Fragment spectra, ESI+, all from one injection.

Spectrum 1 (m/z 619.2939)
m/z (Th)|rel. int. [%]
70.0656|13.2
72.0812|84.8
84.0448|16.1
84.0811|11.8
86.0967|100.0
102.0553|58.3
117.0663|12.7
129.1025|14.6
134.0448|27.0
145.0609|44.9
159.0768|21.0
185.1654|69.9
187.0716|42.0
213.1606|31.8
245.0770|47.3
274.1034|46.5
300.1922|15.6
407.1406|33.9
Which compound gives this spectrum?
C25H43N6O12+; most likely C25H42N6O12 as [M+H]+. No structure assigned. Likely class: Polypeptides. (p = 0.98). RT 0.6 min.
Peak formulas, by exact mass: 70.0656 = C4H8N+; 72.0812 = C4H10N+; 84.0448 = C4H6NO+; 84.0811 = C5H10N+; 86.0967 = C5H12N+; 102.0553 = C4H8NO2+; 117.0663 = C4H9N2O2+; 129.1025 = C6H13N2O+; 134.0448 = C4H8NO4+; 145.0609 = C5H9N2O3+; 159.0768 = C6H11N2O3+; 185.1654 = C10H21N2O+; 187.0716 = C7H11N2O4+; 213.1606 = C11H21N2O2+; 245.0770 = C9H13N2O6+; 274.1034 = C10H16N3O6+; 300.1922 = C14H26N3O4+; 407.1406 = C14H23N4O10+

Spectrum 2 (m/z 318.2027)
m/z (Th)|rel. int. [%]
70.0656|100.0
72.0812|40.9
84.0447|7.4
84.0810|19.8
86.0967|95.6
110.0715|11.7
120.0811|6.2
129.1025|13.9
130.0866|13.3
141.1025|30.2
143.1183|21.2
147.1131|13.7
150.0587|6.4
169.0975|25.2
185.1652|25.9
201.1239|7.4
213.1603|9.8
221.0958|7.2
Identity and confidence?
C14H28N3O5+; most likely C14H27N3O5 as [M+H]+. No structure assigned. Likely class: Polypeptides. (p = 0.98). RT 0.5 min.
Peak formulas, by exact mass: 70.0656 = C4H8N+; 72.0812 = C4H10N+; 84.0447 = C4H6NO+; 84.0810 = C5H10N+; 86.0967 = C5H12N+; 110.0715 = C5H8N3+; 120.0811 = C8H10N+; 129.1025 = C6H13N2O+; 130.0866 = C6H12NO2+; 141.1025 = C7H13N2O+; 143.1183 = C7H15N2O+; 147.1131 = C6H15N2O2+; 169.0975 = C8H13N2O2+; 185.1652 = C10H21N2O+; 201.1239 = C9H17N2O3+; 213.1603 = C11H21N2O2+

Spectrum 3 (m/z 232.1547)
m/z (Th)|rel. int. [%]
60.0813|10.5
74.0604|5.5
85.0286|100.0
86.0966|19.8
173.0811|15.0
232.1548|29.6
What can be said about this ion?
CAR 4:0, C11H22NO4, [M]+ (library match). Compound class: acylcarnitine. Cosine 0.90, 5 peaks. RT 0.5 min.
Peak formulas, by exact mass: 60.0813 = C3H10N+; 85.0286 = C4H5O2+; 173.0811 = C8H13O4+ (C3H9N lost); 232.1548 = precursor

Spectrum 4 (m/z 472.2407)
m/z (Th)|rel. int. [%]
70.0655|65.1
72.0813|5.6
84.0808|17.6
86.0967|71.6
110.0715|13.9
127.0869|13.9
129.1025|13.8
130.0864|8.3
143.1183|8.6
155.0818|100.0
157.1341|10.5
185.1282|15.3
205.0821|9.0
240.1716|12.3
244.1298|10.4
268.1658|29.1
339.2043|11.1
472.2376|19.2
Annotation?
C20H34N5O8+; most likely C20H33N5O8 as [M+H]+. No structure assigned. Likely class: Polypeptides. (p = 1.00). RT 0.7 min.
Peak formulas, by exact mass: 70.0655 = C4H8N+; 72.0813 = C4H10N+; 84.0808 = C5H10N+; 86.0967 = C5H12N+; 110.0715 = C5H8N3+; 127.0869 = C6H11N2O+; 129.1025 = C6H13N2O+; 130.0864 = C6H12NO2+; 143.1183 = C7H15N2O+; 155.0818 = C7H11N2O2+; 157.1341 = C8H17N2O+; 185.1282 = C9H17N2O2+; 205.0821 = C7H13N2O5+; 240.1716 = C12H22N3O2+; 244.1298 = C10H18N3O4+; 268.1658 = C13H22N3O3+; 339.2043 = C16H27N4O4+; 472.2376 = precursor

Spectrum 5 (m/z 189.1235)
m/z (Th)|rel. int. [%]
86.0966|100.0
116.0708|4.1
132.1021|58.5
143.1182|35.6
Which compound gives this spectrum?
C8H17N2O3+; most likely C8H16N2O3 as [M+H]+. No structure assigned. Likely class: Carboxylic acids and derivatives. (p = 0.97). RT 0.5 min.
Structure candidates for C8H16N2O3 [M+H]+, most likely first: Gly-Ile, CCC(C)C(NC(=O)CN)C(=O)O: 15%; Gly-Leu, CC(C)CC(NC(=O)CN)C(=O)O: 12%; something else: 73%
Peak formulas, by exact mass: 86.0966 = C5H12N+; 116.0708 = C5H10NO2+ (C3H7NO lost); 132.1021 = C6H14NO2+ (C2H3NO lost); 143.1182 = C7H15N2O+ (CH2O2 lost)

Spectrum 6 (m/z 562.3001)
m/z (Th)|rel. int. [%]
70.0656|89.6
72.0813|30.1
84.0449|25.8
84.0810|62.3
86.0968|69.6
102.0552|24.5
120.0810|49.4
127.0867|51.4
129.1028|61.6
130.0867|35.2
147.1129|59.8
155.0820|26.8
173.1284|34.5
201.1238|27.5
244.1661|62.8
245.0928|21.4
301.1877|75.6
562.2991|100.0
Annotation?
C26H40N7O7+; most likely C26H39N7O7 as [M+H]+. No structure assigned. Likely class: Polypeptides. (p = 0.95). RT 0.6 min.
Structure candidates for C26H39N7O7 [M+H]+, most likely first: NCCCCC(NC(=O)C1CCCN1C(=O)CNC(=O)C(Cc1ccccc1)NC(=O)C(N)CC(N)=O)C(=O)O (in silico): 23%; something else: 77%
Peak formulas, by exact mass: 70.0656 = C4H8N+; 72.0813 = C4H10N+; 84.0449 = C4H6NO+; 84.0810 = C5H10N+; 86.0968 = C5H12N+; 102.0552 = C4H8NO2+; 120.0810 = C8H10N+; 127.0867 = C6H11N2O+; 129.1028 = C6H13N2O+; 130.0867 = C6H12NO2+; 147.1129 = C6H15N2O2+; 155.0820 = C7H11N2O2+; 173.1284 = C8H17N2O2+; 201.1238 = C9H17N2O3+; 244.1661 = C11H22N3O3+; 245.0928 = C13H13N2O3+; 301.1877 = C13H25N4O4+; 562.2991 = precursor

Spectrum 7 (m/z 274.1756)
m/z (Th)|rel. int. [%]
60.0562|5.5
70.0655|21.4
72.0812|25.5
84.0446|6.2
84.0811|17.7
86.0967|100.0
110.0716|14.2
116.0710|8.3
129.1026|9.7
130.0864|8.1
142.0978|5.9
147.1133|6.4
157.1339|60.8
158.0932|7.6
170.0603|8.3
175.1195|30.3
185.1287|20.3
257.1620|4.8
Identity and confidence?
C12H24N3O4+; most likely C12H23N3O4 as [M+H]+. No structure assigned. Likely class: Polypeptides. (p = 0.99). RT 0.5 min.
Structure candidates for C12H23N3O4 [M+H]+, most likely first: Ile-Ala-Ala, CCC(C)C(N)C(=O)NC(C)C(=O)NC(C)C(=O)O: 15%; Leu-Ala-Ala, CC(C)CC(N)C(=O)NC(C)C(=O)NC(C)C(=O)O: 11%; something else: 74%
Peak formulas, by exact mass: 70.0655 = C4H8N+; 72.0812 = C4H10N+; 84.0446 = C4H6NO+; 84.0811 = C5H10N+; 86.0967 = C5H12N+; 110.0716 = C5H8N3+; 116.0710 = C5H10NO2+; 129.1026 = C6H13N2O+; 130.0864 = C6H12NO2+; 142.0978 = C6H12N3O+; 147.1133 = C6H15N2O2+; 157.1339 = C8H17N2O+; 158.0932 = C6H12N3O2+; 185.1287 = C9H17N2O2+ (C3H7NO2 lost)

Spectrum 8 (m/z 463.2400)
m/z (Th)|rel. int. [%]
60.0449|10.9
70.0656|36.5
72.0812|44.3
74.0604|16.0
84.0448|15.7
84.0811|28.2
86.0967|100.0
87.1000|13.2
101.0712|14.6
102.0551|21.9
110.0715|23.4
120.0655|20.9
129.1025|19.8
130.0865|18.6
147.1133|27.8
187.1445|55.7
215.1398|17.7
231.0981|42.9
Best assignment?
C19H35N4O9+; most likely C19H34N4O9 as [M+H]+. No structure assigned. Likely class: Polypeptides. (p = 0.97). RT 0.6 min.
Structure candidates for C19H34N4O9 [M+H]+, most likely first: CC(C)CC(NC(=O)C(N)C(C)O)C(=O)NC(CCC(=O)O)C(=O)NC(C(=O)O)C(C)O (in silico): 8%; CCC(C)C(NC(=O)C(N)C(C)O)C(=O)NC(CCC(=O)O)C(=O)NC(C(=O)O)C(C)O (in silico): 6%; something else: 86%
Peak formulas, by exact mass: 60.0449 = C2H6NO+; 70.0656 = C4H8N+; 72.0812 = C4H10N+; 74.0604 = C3H8NO+; 84.0448 = C4H6NO+; 84.0811 = C5H10N+; 86.0967 = C5H12N+; 101.0712 = C4H9N2O+; 102.0551 = C4H8NO2+; 110.0715 = C5H8N3+; 120.0655 = C4H10NO3+; 129.1025 = C6H13N2O+; 130.0865 = C6H12NO2+; 147.1133 = C6H15N2O2+; 187.1445 = C9H19N2O2+; 215.1398 = C10H19N2O3+; 231.0981 = C9H15N2O5+

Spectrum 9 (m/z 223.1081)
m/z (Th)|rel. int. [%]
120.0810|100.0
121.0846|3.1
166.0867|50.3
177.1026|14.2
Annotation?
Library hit: Glycyl-L-phenylalanine; C11H14N2O3; [M+H]+; NCC(=O)NC(Cc1ccccc1)C(=O)O. Belongs to Carboxylic acids and derivatives. RT 0.7 min.
Peak formulas, by exact mass: 120.0810 = C8H10N+ phenylalanine immonium; 166.0867 = C9H12NO2+ (piece *NC(Cc1ccccc1)C(=O)O); 177.1026 = C10H13N2O+ (CH2O2 lost)

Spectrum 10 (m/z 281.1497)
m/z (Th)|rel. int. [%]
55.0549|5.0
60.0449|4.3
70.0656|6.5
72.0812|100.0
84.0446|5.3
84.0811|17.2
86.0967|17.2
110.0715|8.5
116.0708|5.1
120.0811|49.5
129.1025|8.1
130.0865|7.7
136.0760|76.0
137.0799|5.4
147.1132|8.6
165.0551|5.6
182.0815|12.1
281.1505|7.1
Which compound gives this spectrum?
C14H21N2O4+; most likely C14H20N2O4 as [M+H]+. No structure assigned. Likely class: Carboxylic acids and derivatives. (p = 0.99). RT 0.5 min.
Structure candidates for C14H20N2O4 [M+H]+, most likely first: Val-Tyr, CC(C)C(N)C(=O)NC(Cc1ccc(O)cc1)C(=O)O: 17%; Tyrosyl-Valine, CC(C)C(NC(=O)C(N)Cc1ccc(O)cc1)C(=O)O: 4%; something else: 79%
Peak formulas, by exact mass: 55.0549 = C4H7+; 60.0449 = C2H6NO+; 70.0656 = C4H8N+; 72.0812 = C4H10N+; 84.0446 = C4H6NO+; 84.0811 = C5H10N+; 86.0967 = C5H12N+; 116.0708 = C5H10NO2+; 120.0811 = C8H10N+; 129.1025 = C6H13N2O+; 130.0865 = C6H12NO2+; 136.0760 = C8H10NO+; 147.1132 = C6H15N2O2+; 165.0551 = C9H9O3+; 182.0815 = C9H12NO3+ (C5H9NO lost); 281.1505 = precursor

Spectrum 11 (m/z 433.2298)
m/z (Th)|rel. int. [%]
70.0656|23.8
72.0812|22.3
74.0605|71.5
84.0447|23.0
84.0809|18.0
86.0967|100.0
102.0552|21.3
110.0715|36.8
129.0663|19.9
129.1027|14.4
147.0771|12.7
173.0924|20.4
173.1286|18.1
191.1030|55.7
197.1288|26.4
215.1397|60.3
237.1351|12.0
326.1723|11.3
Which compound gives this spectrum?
C18H33N4O8+; most likely C18H32N4O8 as [M+H]+. No structure assigned. Likely class: Polypeptides. (p = 0.98). RT 0.7 min.
Peak formulas, by exact mass: 70.0656 = C4H8N+; 72.0812 = C4H10N+; 74.0605 = C3H8NO+; 84.0447 = C4H6NO+; 84.0809 = C5H10N+; 86.0967 = C5H12N+; 102.0552 = C4H8NO2+; 110.0715 = C5H8N3+; 129.0663 = C5H9N2O2+; 129.1027 = C6H13N2O+; 147.0771 = C5H11N2O3+; 173.0924 = C7H13N2O3+; 173.1286 = C8H17N2O2+; 191.1030 = C7H15N2O4+; 197.1288 = C10H17N2O2+; 215.1397 = C10H19N2O3+; 237.1351 = C11H17N4O2+; 326.1723 = C15H24N3O5+

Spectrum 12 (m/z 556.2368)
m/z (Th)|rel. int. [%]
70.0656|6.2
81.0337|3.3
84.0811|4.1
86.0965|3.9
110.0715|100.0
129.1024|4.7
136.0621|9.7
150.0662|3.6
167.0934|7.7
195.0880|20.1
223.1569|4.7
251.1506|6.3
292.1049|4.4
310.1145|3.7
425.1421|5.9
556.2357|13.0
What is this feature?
C22H34N7O10+; most likely C22H33N7O10 as [M+H]+. No structure assigned. Likely class: Polypeptides. (p = 1.00). RT 0.5 min.
Structure candidates for C22H33N7O10 [M+H]+, most likely first: CCC(C)C(NC(=O)C(CC(=O)O)NC(=O)C(CC(=O)O)NC(=O)CNC(=O)C(N)Cc1cnc[nH]1)C(=O)O (in silico): 8%; CC(C)CC(NC(=O)C(CC(=O)O)NC(=O)C(CC(=O)O)NC(=O)CNC(=O)C(N)Cc1cnc[nH]1)C(=O)O (in silico): 7%; something else: 85%
Peak formulas, by exact mass: 70.0656 = C4H8N+; 84.0811 = C5H10N+; 110.0715 = C5H8N3+; 129.1024 = C6H13N2O+; 136.0621 = C5H6N5+; 167.0934 = C7H11N4O+; 195.0880 = C8H11N4O2+; 292.1049 = C12H14N5O4+; 425.1421 = C16H21N6O8+; 556.2357 = precursor

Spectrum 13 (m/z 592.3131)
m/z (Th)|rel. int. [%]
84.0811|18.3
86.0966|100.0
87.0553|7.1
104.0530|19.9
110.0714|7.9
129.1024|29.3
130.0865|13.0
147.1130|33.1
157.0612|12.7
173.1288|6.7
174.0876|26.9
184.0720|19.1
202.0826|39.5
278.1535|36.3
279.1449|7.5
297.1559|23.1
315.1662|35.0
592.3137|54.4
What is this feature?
C24H46N7O8S+; most likely C24H45N7O8S as [M+H]+. No structure assigned. Likely class: Polypeptides. (p = 0.99). RT 0.5 min.
Structure candidates for C24H45N7O8S [M+H]+, most likely first: CCC(C)C(NC(=O)C(CO)NC(=O)C(N)CC(N)=O)C(=O)NC(CCSC)C(=O)NC(CCCCN)C(=O)O: 44%; something else: 56%
Peak formulas, by exact mass: 84.0811 = C5H10N+; 86.0966 = C5H12N+; 87.0553 = C3H7N2O+; 104.0530 = C4H10NS+; 110.0714 = C5H8N3+; 129.1024 = C6H13N2O+; 130.0865 = C6H12NO2+; 147.1130 = C6H15N2O2+; 157.0612 = C6H9N2O3+; 173.1288 = C8H17N2O2+; 174.0876 = C6H12N3O3+; 184.0720 = C7H10N3O3+; 202.0826 = C7H12N3O4+; 315.1662 = C13H23N4O5+; 592.3137 = precursor

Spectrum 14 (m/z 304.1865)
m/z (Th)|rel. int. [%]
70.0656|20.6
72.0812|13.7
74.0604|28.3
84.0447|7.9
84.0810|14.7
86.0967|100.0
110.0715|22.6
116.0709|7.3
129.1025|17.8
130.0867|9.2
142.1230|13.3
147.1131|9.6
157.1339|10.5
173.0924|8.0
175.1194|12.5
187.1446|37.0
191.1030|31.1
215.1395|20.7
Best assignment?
C13H26N3O5+; most likely C13H25N3O5 as [M+H]+. No structure assigned. Likely class: Polypeptides. (p = 0.99). RT 0.5 min.
Structure candidates for C13H25N3O5 [M+H]+, most likely first: Ile-Thr-Ala, CCC(C)C(N)C(=O)NC(C(=O)NC(C)C(=O)O)C(C)O: 45%; Leu-Thr-Ala, CC(C)CC(N)C(=O)NC(C(=O)NC(C)C(=O)O)C(C)O: 6%; something else: 49%
Peak formulas, by exact mass: 70.0656 = C4H8N+; 72.0812 = C4H10N+; 74.0604 = C3H8NO+; 84.0447 = C4H6NO+; 84.0810 = C5H10N+; 86.0967 = C5H12N+; 110.0715 = C5H8N3+; 116.0709 = C5H10NO2+; 129.1025 = C6H13N2O+; 130.0867 = C6H12NO2+; 142.1230 = C8H16NO+; 147.1131 = C6H15N2O2+; 157.1339 = C8H17N2O+; 173.0924 = C7H13N2O3+; 187.1446 = C9H19N2O2+; 191.1030 = C7H15N2O4+; 215.1395 = C10H19N2O3+ (C3H7NO2 lost)

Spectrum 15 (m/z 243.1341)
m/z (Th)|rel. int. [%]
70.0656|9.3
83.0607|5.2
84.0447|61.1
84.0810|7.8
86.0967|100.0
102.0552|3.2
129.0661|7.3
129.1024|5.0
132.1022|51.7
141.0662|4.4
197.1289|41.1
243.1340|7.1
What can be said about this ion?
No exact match. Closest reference: Pyroglutamylvaline, CC(C)C(NC(=O)C1CCC(=O)N1)C(=O)O ([M+H]+ 229.1183), shifted by +14.0157 (+CH2). So [M+H]+ of C11H18N2O4. Most simply one more CH2 (methylated form or homolog), position undetermined. The formula is firmer than the structure. RT 0.6 min.
Peak formulas, by exact mass: 70.0656 = C4H8N+; 84.0447 = C4H6NO+; 84.0810 = C5H10N+; 86.0967 = C5H12N+; 129.0661 = C5H9N2O2+; 132.1022 = C6H14NO2+; 197.1289 = C10H17N2O2+ (CH2O2 lost); 243.1340 = precursor

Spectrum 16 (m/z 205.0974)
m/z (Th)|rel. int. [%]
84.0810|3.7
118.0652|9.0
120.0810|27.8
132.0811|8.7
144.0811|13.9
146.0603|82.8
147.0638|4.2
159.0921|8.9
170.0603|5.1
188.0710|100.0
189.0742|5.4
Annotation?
Putatively Tryptophan (C11H12N2O2, [M+H]+): NC(Cc1c[nH]c2ccccc12)C(=O)O The spectrum does not separate it from O=C(O)CNCc1c[nH]c2ccccc12. Compound class: Organoheterocyclic compounds / Indoles and derivatives. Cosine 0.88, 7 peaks. RT 0.7 min.
Peak formulas, by exact mass: 118.0652 = C8H8N+ (C3H5NO2 lost); 132.0811 = C9H10N+ (C2H3NO2 lost); 144.0811 = C10H10N+ (CH3NO2 lost); 146.0603 = C9H8NO+ (C2H5NO lost); 159.0921 = C10H11N2+ (CH2O2 lost); 170.0603 = C11H8NO+ (H2O + NH3 lost); 188.0710 = C11H10NO2+ (NH3 lost)

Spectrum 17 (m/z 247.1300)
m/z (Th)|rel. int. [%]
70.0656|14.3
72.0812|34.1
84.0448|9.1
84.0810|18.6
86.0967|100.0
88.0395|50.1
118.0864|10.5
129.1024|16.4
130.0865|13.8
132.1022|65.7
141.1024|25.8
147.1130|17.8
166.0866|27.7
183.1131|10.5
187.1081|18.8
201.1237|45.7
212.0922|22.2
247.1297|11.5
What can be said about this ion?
aspartylleucine, C10H18N2O5, [M+H]+, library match (level 2). SMILES CC(C)CC(NC(=O)C(N)CC(=O)O)C(=O)O No standard was run, so an isomer is possible. Class: Carboxylic acids and derivatives. RT 0.5 min.
Peak formulas, by exact mass: 70.0656 = C4H8N+; 72.0812 = C4H10N+; 84.0448 = C4H6NO+; 84.0810 = C5H10N+; 86.0967 = C5H12N+; 88.0395 = C3H6NO2+; 129.1024 = C6H13N2O+; 132.1022 = C6H14NO2+; 141.1024 = C7H13N2O+; 166.0866 = C9H12NO2+ (CH7NO3 lost); 183.1131 = C9H15N2O2+ (CH2O2 + H2O lost); 187.1081 = C8H15N2O3+ (C2H4O2 lost); 201.1237 = C9H17N2O3+ (CH2O2 lost); 212.0922 = C10H14NO4+ (H2O + NH3 lost); 247.1297 = precursor

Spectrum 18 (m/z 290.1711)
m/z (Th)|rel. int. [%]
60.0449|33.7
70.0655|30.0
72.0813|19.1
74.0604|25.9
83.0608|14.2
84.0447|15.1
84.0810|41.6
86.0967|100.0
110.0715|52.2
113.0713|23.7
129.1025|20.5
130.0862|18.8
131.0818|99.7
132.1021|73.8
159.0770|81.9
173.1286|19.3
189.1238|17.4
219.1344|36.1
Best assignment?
C12H24N3O5+; most likely C12H23N3O5 as [M+H]+. No structure assigned. Likely class: Carboxylic acids and derivatives. (p = 0.95). RT 0.7 min.
Structure candidates for C12H23N3O5 [M+H]+, most likely first: Thr-Gly-Leu, CC(C)CC(NC(=O)CNC(=O)C(N)C(C)O)C(=O)O: 29%; Thr-Gly-Ile, CCC(C)C(NC(=O)CNC(=O)C(N)C(C)O)C(=O)O: 13%; something else: 58%
Peak formulas, by exact mass: 60.0449 = C2H6NO+; 70.0655 = C4H8N+; 72.0813 = C4H10N+; 74.0604 = C3H8NO+; 83.0608 = C4H7N2+; 84.0447 = C4H6NO+; 84.0810 = C5H10N+; 86.0967 = C5H12N+; 110.0715 = C5H8N3+; 113.0713 = C5H9N2O+; 129.1025 = C6H13N2O+; 130.0862 = C6H12NO2+; 131.0818 = C5H11N2O2+; 132.1021 = C6H14NO2+; 159.0770 = C6H11N2O3+; 173.1286 = C8H17N2O2+; 189.1238 = C8H17N2O3+; 219.1344 = C9H19N2O4+ (C3H5NO lost)

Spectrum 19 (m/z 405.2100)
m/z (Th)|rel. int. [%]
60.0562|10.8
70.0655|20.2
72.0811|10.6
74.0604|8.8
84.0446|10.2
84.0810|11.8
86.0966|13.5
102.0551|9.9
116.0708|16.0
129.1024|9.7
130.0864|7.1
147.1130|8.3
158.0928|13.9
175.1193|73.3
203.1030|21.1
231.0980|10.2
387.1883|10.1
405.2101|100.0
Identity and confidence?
C15H29N6O7+; most likely C15H28N6O7 as [M+H]+. No structure assigned. Likely class: Polypeptides. (p = 0.91). RT 0.7 min.
Structure candidates for C15H28N6O7 [M+H]+, most likely first: Thr-Glu-Arg, CC(O)C(N)C(=O)NC(CCC(=O)O)C(=O)NC(CCCN=C(N)N)C(=O)O: 50%; something else: 50%
Peak formulas, by exact mass: 70.0655 = C4H8N+; 72.0811 = C4H10N+; 74.0604 = C3H8NO+; 84.0446 = C4H6NO+; 84.0810 = C5H10N+; 86.0966 = C5H12N+; 102.0551 = C4H8NO2+; 116.0708 = C5H10NO2+; 129.1024 = C6H13N2O+; 130.0864 = C6H12NO2+; 147.1130 = C6H15N2O2+; 158.0928 = C6H12N3O2+; 175.1193 = C6H15N4O2+; 203.1030 = C8H15N2O4+; 231.0980 = C9H15N2O5+; 405.2101 = precursor

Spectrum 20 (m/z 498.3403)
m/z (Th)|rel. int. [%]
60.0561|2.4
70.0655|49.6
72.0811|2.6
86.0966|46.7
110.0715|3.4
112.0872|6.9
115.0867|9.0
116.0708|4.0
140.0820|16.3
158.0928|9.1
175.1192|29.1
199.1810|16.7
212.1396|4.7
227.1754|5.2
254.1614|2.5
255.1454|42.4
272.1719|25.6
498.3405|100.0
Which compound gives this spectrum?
C23H44N7O5+; most likely C23H43N7O5 as [M+H]+. No structure assigned. Likely class: Polypeptides. (p = 1.00). RT 0.6 min.
Structure candidates for C23H43N7O5 [M+H]+, most likely first: CCC(C)C(N)C(=O)NC(C(=O)N1CCCC1C(=O)NC(CCCNC(=N)N)C(=O)O)C(C)CC (in silico): 6%; CCC(C)C(NC(=O)C(N)CC(C)C)C(=O)N1CCCC1C(=O)NC(CCCNC(=N)N)C(=O)O (in silico): 4%; CCC(C)C(N)C(=O)NC(CC(C)C)C(=O)N1CCCC1C(=O)NC(CCCNC(=N)N)C(=O)O (in silico): 4%; something else: 86%
Peak formulas, by exact mass: 70.0655 = C4H8N+; 72.0811 = C4H10N+; 86.0966 = C5H12N+; 110.0715 = C5H8N3+; 112.0872 = C5H10N3+; 115.0867 = C5H11N2O+; 116.0708 = C5H10NO2+; 140.0820 = C6H10N3O+; 158.0928 = C6H12N3O2+; 175.1192 = C6H15N4O2+; 199.1810 = C11H23N2O+; 212.1396 = C10H18N3O2+; 227.1754 = C12H23N2O2+; 254.1614 = C11H20N5O2+; 255.1454 = C11H19N4O3+; 272.1719 = C11H22N5O3+; 498.3405 = precursor

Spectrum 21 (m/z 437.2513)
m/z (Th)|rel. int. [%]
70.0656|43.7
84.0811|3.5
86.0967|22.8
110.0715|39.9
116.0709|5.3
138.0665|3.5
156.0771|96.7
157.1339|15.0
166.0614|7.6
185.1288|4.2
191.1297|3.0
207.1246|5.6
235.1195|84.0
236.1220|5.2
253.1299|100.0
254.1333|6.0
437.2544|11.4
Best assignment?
C20H33N6O5+; most likely C20H32N6O5 as [M+H]+. No structure assigned. Likely class: Polypeptides. (p = 0.99). RT 0.5 min.
Structure candidates for C20H32N6O5 [M+H]+, most likely first: CCC(C)C(NC(=O)C(C)N)C(=O)N1CCCC1C(=O)NC(Cc1cnc[nH]1)C(=O)O (in silico): 8%; CC(C)CC(NC(=O)C(C)N)C(=O)N1CCCC1C(=O)NC(Cc1cnc[nH]1)C(=O)O (in silico): 7%; something else: 85%
Peak formulas, by exact mass: 70.0656 = C4H8N+; 86.0967 = C5H12N+; 110.0715 = C5H8N3+; 116.0709 = C5H10NO2+; 156.0771 = C6H10N3O2+; 157.1339 = C8H17N2O+; 166.0614 = C7H8N3O2+; 185.1288 = C9H17N2O2+; 207.1246 = C10H15N4O+; 235.1195 = C11H15N4O2+; 253.1299 = C11H17N4O3+; 437.2544 = precursor

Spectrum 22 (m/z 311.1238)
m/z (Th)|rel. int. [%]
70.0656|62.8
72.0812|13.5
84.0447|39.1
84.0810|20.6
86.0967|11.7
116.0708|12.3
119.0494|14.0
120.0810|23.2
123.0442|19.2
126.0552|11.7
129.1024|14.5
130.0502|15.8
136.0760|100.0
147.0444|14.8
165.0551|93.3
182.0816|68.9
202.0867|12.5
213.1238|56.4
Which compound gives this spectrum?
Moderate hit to Glutamyltyrosine, NC(CCC(=O)NC(Cc1ccc(O)cc1)C(=O)O)C(=O)O; C14H18N2O6 as [M+H]+. The formula is firmer than the structure. Could also be alpha-Glutamyl-Tyrosine (NC(CCC(=O)O)C(=O)NC(Cc1ccc(O)cc1)C(=O)O). Class: Organic acids and derivatives / Carboxylic acids and derivatives. RT 0.5 min.
Peak formulas, by exact mass: 84.0447 = C4H6NO+; 119.0494 = C8H7O+; 123.0442 = C7H7O2+; 130.0502 = C5H8NO3+; 136.0760 = C8H10NO+; 147.0444 = C9H7O2+; 165.0551 = C9H9O3+; 182.0816 = C9H12NO3+; 202.0867 = C12H12NO2+

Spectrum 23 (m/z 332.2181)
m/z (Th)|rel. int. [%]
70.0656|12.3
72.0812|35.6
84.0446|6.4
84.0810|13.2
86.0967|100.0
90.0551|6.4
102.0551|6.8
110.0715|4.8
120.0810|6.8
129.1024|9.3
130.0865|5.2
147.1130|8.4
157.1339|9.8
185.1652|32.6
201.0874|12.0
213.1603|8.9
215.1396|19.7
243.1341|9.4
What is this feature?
C15H30N3O5+; most likely C15H29N3O5 as [M+H]+. No structure assigned. (p = 0.97). RT 0.5 min.
Peak formulas, by exact mass: 70.0656 = C4H8N+; 72.0812 = C4H10N+; 84.0446 = C4H6NO+; 84.0810 = C5H10N+; 86.0967 = C5H12N+; 90.0551 = C3H8NO2+; 102.0551 = C4H8NO2+; 110.0715 = C5H8N3+; 120.0810 = C8H10N+; 129.1024 = C6H13N2O+; 130.0865 = C6H12NO2+; 147.1130 = C6H15N2O2+; 157.1339 = C8H17N2O+; 185.1652 = C10H21N2O+; 201.0874 = C8H13N2O4+; 213.1603 = C11H21N2O2+; 215.1396 = C10H19N2O3+; 243.1341 = C11H19N2O4+ (C4H11NO lost)

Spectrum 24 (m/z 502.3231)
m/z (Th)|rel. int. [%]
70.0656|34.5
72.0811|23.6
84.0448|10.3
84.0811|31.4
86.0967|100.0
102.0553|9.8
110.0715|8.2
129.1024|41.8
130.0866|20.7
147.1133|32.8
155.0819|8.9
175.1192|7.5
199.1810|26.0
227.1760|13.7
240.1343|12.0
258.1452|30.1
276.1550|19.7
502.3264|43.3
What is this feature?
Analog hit: isoleucylisoleucyllysine | CCC(C)C(N)C(=O)NC(C(=O)NC(CCCCN)C(=O)O)C(C)CC | [M+H]+ | delta +129.0426 | +C5H7NO3. So [M+H]+ of C23H43N5O7. The link is tentative. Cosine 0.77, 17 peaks. RT 0.5 min.
Peak formulas, by exact mass: 70.0656 = C4H8N+; 72.0811 = C4H10N+; 84.0448 = C4H6NO+; 84.0811 = C5H10N+; 86.0967 = C5H12N+; 102.0553 = C4H8NO2+; 110.0715 = C5H8N3+; 129.1024 = C6H13N2O+; 130.0866 = C6H12NO2+; 147.1133 = C6H15N2O2+; 199.1810 = C11H23N2O+; 227.1760 = C12H23N2O2+; 258.1452 = C11H20N3O4+; 276.1550 = C11H22N3O5+; 502.3264 = precursor

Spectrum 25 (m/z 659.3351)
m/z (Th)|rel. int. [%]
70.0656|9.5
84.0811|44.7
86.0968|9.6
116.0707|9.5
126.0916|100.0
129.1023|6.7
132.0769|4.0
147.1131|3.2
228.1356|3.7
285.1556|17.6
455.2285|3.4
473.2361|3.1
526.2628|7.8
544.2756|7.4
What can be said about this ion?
C27H47N8O11+; most likely C27H46N8O11 as [M+H]+. No structure assigned. Likely class: Polypeptides. (p = 0.94). RT 0.5 min.
Peak formulas, by exact mass: 70.0656 = C4H8N+; 84.0811 = C5H10N+; 86.0968 = C5H12N+; 116.0707 = C5H10NO2+; 126.0916 = C7H12NO+; 129.1023 = C6H13N2O+; 132.0769 = C4H10N3O2+; 526.2628 = C22H36N7O8+

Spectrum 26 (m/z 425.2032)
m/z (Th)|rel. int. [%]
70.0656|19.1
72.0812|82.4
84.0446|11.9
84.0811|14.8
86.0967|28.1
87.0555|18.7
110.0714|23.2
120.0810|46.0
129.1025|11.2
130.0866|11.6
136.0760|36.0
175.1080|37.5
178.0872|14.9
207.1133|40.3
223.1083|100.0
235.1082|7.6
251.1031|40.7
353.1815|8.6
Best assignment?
C19H29N4O7+; most likely C19H28N4O7 as [M+H]+. No structure assigned. Likely class: Polypeptides. (p = 0.97). RT 0.6 min.
Structure candidates for C19H28N4O7 [M+H]+, most likely first: CC(C)C(NC(=O)C(Cc1ccc(O)cc1)NC(=O)C(N)CO)C(=O)NCC(=O)O (in silico): 20%; something else: 80%
Peak formulas, by exact mass: 70.0656 = C4H8N+; 72.0812 = C4H10N+; 84.0446 = C4H6NO+; 84.0811 = C5H10N+; 86.0967 = C5H12N+; 87.0555 = C3H7N2O+; 110.0714 = C5H8N3+; 120.0810 = C8H10N+; 129.1025 = C6H13N2O+; 130.0866 = C6H12NO2+; 136.0760 = C8H10NO+; 175.1080 = C7H15N2O3+; 178.0872 = C10H12NO2+; 207.1133 = C11H15N2O2+; 223.1083 = C11H15N2O3+; 235.1082 = C12H15N2O3+; 251.1031 = C12H15N2O4+; 353.1815 = C16H25N4O5+ (C3H4O2 lost)

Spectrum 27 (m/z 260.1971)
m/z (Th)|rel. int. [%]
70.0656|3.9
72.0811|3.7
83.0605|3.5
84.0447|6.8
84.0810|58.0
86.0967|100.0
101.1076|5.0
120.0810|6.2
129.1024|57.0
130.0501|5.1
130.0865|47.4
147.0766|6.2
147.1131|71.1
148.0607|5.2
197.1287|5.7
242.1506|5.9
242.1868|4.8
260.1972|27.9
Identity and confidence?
Ion formula C12H26N3O3+; adduct and structure open. Likely class: Carboxylic acids and derivatives. (p = 1.00). RT 0.5 min.
Peak formulas, by exact mass: 84.0447 = C4H6NO+; 84.0810 = C5H10N+; 86.0967 = C5H12N+; 101.1076 = C5H13N2+; 120.0810 = C8H10N+; 129.1024 = C6H13N2O+; 130.0501 = C5H8NO3+; 130.0865 = C6H12NO2+; 147.0766 = C5H11N2O3+; 147.1131 = C6H15N2O2+; 197.1287 = C10H17N2O2+ (C2H9NO lost); 242.1868 = C12H24N3O2+ (H2O lost); 260.1972 = precursor

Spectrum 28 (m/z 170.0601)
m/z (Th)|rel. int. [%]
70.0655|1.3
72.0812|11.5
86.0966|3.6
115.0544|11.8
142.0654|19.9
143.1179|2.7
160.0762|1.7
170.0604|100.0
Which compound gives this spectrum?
Ion formula C11H8NO+; adduct and structure open. (p = 1.00). RT 0.7 min.
Structure candidates for C11H9NO2 [M+H-H2O]+, most likely first: Indoleacrylic acid, O=C(O)C=Cc1c[nH]c2ccccc12: 30%; 3-amino-2-naphthoic acid, Nc1cc2ccccc2cc1C(=O)O: 12%; something else: 58%
Peak formulas, by exact mass: 115.0544 = C9H7+ (C2HNO lost); 142.0654 = C10H8N+ (CO lost); 170.0604 = precursor

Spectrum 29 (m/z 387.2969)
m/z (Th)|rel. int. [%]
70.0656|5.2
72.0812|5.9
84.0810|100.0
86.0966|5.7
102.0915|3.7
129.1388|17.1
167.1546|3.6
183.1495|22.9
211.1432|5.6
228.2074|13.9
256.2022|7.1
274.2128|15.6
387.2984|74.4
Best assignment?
C19H39N4O4+; most likely C19H38N4O4 as [M+H]+. No structure assigned. Likely class: Carboxylic acids and derivatives. (p = 0.98). RT 0.6 min.
Peak formulas, by exact mass: 70.0656 = C4H8N+; 72.0812 = C4H10N+; 84.0810 = C5H10N+; 86.0966 = C5H12N+; 129.1388 = C7H17N2+; 183.1495 = C10H19N2O+; 228.2074 = C12H26N3O+; 256.2022 = C13H26N3O2+; 274.2128 = C13H28N3O3+; 387.2984 = precursor

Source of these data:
Organism: Mus musculus
Acquired on: Q Exactive
Sample: method: reverse phase C18, positive ESI, Q Exactive; material: colon; extract: methanol-water (1:1)
Title: ABX 3D Mouse Plates 1-16
Tags: 3DMouse
MassIVE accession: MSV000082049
